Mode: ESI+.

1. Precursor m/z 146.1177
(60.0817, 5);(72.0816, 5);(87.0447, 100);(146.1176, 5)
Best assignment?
The ion is C7H16NO2+. Estimated probability 1.00.
Peak formulas, by exact mass: 146.1176 precursor; 87.0447 C4H7O2+; 72.0816 C4H10N+; 60.0817 C3H10N+

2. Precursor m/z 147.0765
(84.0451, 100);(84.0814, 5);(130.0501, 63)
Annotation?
[M+H]+ of Glutamine (C5H10N2O3); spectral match. OC(=N)CCC(N)C(=O)O. (Carboxylic acids and derivatives).
Peak formulas, by exact mass: 130.0501 C5H8NO3+; 84.0451 C4H6NO+

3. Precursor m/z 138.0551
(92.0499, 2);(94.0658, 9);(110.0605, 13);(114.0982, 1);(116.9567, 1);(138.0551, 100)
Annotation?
The ion is C7H8NO2+. Estimated probability 1.00.
Peak formulas, by exact mass: 138.0551 precursor; 110.0605 C6H8NO+; 94.0658 C6H8N+; 92.0499 C6H6N+

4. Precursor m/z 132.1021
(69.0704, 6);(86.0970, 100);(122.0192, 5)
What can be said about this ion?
Likely formula C6H13NO2 ([M+H]+, ion C6H14NO2+). Class: Carboxylic acids and derivatives. Estimated probability 0.96.
Peak formulas, by exact mass: 86.0970 C5H12N+; 69.0704 C5H9+
Ranked candidates for C6H13NO2 [M+H]+: Leucine, CC(C)CC(N)C(=O)O: 29%; Isoleucine, CCC(C)C(N)C(=O)O: 13%; Norleucine, CCCCC(N)C(=O)O: 3%; none of these: 55%

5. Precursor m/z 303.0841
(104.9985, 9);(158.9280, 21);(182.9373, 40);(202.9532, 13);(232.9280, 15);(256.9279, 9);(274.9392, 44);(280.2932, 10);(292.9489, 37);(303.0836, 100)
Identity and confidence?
Unknown.

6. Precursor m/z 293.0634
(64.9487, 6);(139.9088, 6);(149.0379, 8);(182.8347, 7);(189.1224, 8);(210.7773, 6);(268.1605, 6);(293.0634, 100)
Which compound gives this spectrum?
No confident match or formula.

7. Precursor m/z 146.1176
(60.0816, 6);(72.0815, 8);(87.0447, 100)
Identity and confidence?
The ion is C7H16NO2+. Estimated probability 1.00.
Peak formulas, by exact mass: 87.0447 C4H7O2+; 72.0815 C4H10N+; 60.0816 C3H10N+

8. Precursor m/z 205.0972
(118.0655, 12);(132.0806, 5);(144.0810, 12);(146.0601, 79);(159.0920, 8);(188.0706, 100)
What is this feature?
C11H12N2O2, seen as [M+H]+. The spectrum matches Tryptophan, NC(Cc1c[nH]c2ccccc12)C(=O)O (MSI level 2). Alternative with the same formula: O=C(O)CNCc1c[nH]c2ccccc12. (Organoheterocyclic compounds > Indoles and derivatives).
Peak formulas, by exact mass: 188.0706 C11H10NO2+; 159.0920 C10H11N2+; 146.0601 C9H8NO+; 144.0810 C10H10N+; 132.0806 C9H10N+; 118.0655 C8H8N+

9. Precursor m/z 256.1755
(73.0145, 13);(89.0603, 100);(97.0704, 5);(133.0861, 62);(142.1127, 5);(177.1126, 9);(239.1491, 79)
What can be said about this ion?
[M+NH4]+ of C10H22O6: pentaethylene glycol, OCCOCCOCCOCCOCCO. Class: Organooxygen compounds. Estimated probability 0.90.
Peak formulas, by exact mass: 239.1491 C10H23O6+; 177.1126 C8H17O4+ (*CCOCCOCCOCCO); 133.0861 C6H13O3+ (*CCOCCOCCO); 89.0603 C4H9O2+ (*CCOCCO)
Ranked candidates for C10H22O6 [M+NH4]+: pentaethylene glycol, OCCOCCOCCOCCOCCO: 90%; none of these: 10%

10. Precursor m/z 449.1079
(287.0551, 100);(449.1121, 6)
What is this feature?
The ion is C21H21O11+. Class: Flavonoids. Estimated probability 0.98.
Peak formulas, by exact mass: 449.1121 precursor; 287.0551 C15H11O6+

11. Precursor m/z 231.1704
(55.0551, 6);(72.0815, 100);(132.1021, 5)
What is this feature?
Likely formula C11H22N2O3 ([M+H]+, ion C11H23N2O3+). Class: Carboxylic acids and derivatives. Estimated probability 1.00.
Peak formulas, by exact mass: 132.1021 C6H14NO2+; 72.0815 C4H10N+; 55.0551 C4H7+
Ranked candidates for C11H22N2O3 [M+H]+: Valylleucine, CC(C)CC(NC(=O)C(N)C(C)C)C(=O)O: 8%; ValylIsoleucine, CCC(C)C(NC(=O)C(N)C(C)C)C(=O)O: 5%; none of these: 87%

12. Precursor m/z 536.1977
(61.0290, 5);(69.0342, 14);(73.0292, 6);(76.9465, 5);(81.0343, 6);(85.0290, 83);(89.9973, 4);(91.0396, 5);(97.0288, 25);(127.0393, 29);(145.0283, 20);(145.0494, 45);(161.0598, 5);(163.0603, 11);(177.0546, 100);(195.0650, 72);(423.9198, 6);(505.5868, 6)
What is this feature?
Likely formula C22H30O14 ([M+NH4]+, ion C22H34NO14+). Class: Organooxygen compounds. Estimated probability 0.99.
Peak formulas, by exact mass: 195.0650 C10H11O4+; 177.0546 C10H9O3+; 163.0603 C6H11O5+; 161.0598 C10H9O2+; 145.0494 C6H9O4+; 145.0283 C9H5O2+; 127.0393 C6H7O3+; 97.0288 C5H5O2+; 91.0396 C3H7O3+; 85.0290 C4H5O2+; 81.0343 C5H5O+; 73.0292 C3H5O2+; 69.0342 C4H5O+; 61.0290 C2H5O2+
Ranked candidates for C22H30O14 [M+NH4]+: COc1cc(C=CC(=O)O)ccc1OC1OC(COC2OC(CO)C(O)C(O)C2O)C(O)C(O)C1O (in silico): 7%; COc1cc(C=CC(=O)O)ccc1OC1OC(CO)C(OC2OC(CO)C(O)C(O)C2O)C(O)C1O: 4%; COc1cc(C=CC(=O)O)ccc1OC1OC(CO)C(O)C(O)C1OC1OC(CO)C(O)C(O)C1O (in silico): 3%; none of these: 86%

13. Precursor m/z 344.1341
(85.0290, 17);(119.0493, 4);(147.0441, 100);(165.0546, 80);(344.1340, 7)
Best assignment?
Likely formula C15H18O8 ([M+NH4]+, ion C15H22NO8+). Class: Organooxygen compounds. Estimated probability 1.00.
Peak formulas, by exact mass: 344.1340 precursor; 165.0546 C9H9O3+; 147.0441 C9H7O2+; 119.0493 C8H7O+; 85.0290 C4H5O2+
Ranked candidates for C15H18O8 [M+NH4]+: O=C(O)C=Cc1ccc(OC2OC(CO)C(O)C(O)C2O)cc1: 30%; Coumaroyl Hexoside, O=C(C=Cc1ccc(O)cc1)OC1OC(CO)C(O)C(O)C1O: 8%; O=C(O)C=Cc1ccccc1OC1OC(CO)C(O)C(O)C1O: 5%; none of these: 57%

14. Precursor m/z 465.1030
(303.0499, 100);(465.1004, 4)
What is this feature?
The ion is C21H21O12+. Class: Flavonoids. Estimated probability 1.00.
Peak formulas, by exact mass: 465.1004 precursor; 303.0499 C15H11O7+

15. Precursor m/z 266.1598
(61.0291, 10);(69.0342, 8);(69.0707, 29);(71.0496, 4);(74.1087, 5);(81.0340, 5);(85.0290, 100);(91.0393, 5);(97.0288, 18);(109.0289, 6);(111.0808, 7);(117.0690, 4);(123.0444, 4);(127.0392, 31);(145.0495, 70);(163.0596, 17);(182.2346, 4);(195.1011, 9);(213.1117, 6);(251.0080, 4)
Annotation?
Likely formula C11H20O6 ([M+NH4]+, ion C11H24NO6+). Estimated probability 0.92.
Peak formulas, by exact mass: 213.1117 C11H17O4+; 195.1011 C11H15O3+; 163.0596 C6H11O5+; 145.0495 C6H9O4+; 127.0392 C6H7O3+; 123.0444 C7H7O2+; 111.0808 C7H11O+; 109.0289 C6H5O2+; 97.0288 C5H5O2+; 91.0393 C3H7O3+; 85.0290 C4H5O2+; 81.0340 C5H5O+; 71.0496 C4H7O+; 69.0707 C5H9+; 69.0342 C4H5O+; 61.0291 C2H5O2+
Ranked candidates for C11H20O6 [M+NH4]+: CC(C)=CCOC1OC(CO)C(O)C(O)C1O: 6%; 2-Methyl-2-buten-1-ol O-Glucopyranoside, CC=C(C)COC1OC(CO)C(O)C(O)C1O: 6%; Crenulatin, C=CC(C)(C)OC1OC(CO)C(O)C(O)C1O: 3%; none of these: 85%

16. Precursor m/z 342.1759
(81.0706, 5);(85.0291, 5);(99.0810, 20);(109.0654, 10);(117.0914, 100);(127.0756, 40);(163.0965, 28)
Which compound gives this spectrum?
Likely formula C13H24O9 ([M+NH4]+, ion C13H28NO9+). Class: Fatty Acyls. Estimated probability 0.99.
Peak formulas, by exact mass: 163.0965 C7H15O4+; 127.0756 C7H11O2+; 117.0914 C6H13O2+; 109.0654 C7H9O+; 99.0810 C6H11O+; 85.0291 C4H5O2+; 81.0706 C6H9+

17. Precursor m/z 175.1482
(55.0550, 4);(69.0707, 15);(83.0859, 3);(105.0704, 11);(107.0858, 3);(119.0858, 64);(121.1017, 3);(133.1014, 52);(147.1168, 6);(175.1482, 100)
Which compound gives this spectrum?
The ion is C13H19+. Estimated probability 1.00.
Peak formulas, by exact mass: 175.1482 precursor; 147.1168 C11H15+; 133.1014 C10H13+; 121.1017 C9H13+; 119.0858 C9H11+; 107.0858 C8H11+; 105.0704 C8H9+; 83.0859 C6H11+; 69.0707 C5H9+; 55.0550 C4H7+
Ranked candidates for C13H20O [M+H-H2O]+: 2,5,5-trimethyl-1,3,6,7-tetrahydronaphthalen-2-ol, CC1(O)CC=C2C(=CCCC2(C)C)C1: 12%; CC1=CC2=CC(O)CC(C)(C)C2CC1 (in silico): 3%; none of these: 85%

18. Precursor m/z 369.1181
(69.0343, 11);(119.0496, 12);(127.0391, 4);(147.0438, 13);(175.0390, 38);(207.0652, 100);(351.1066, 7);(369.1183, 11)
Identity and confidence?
The ion is C17H21O9+. Class: Cinnamic acids and derivatives. Estimated probability 1.00.
Peak formulas, by exact mass: 369.1183 precursor; 207.0652 C11H11O4+; 175.0390 C10H7O3+; 147.0438 C9H7O2+; 127.0391 C6H7O3+; 119.0496 C8H7O+; 69.0343 C4H5O+
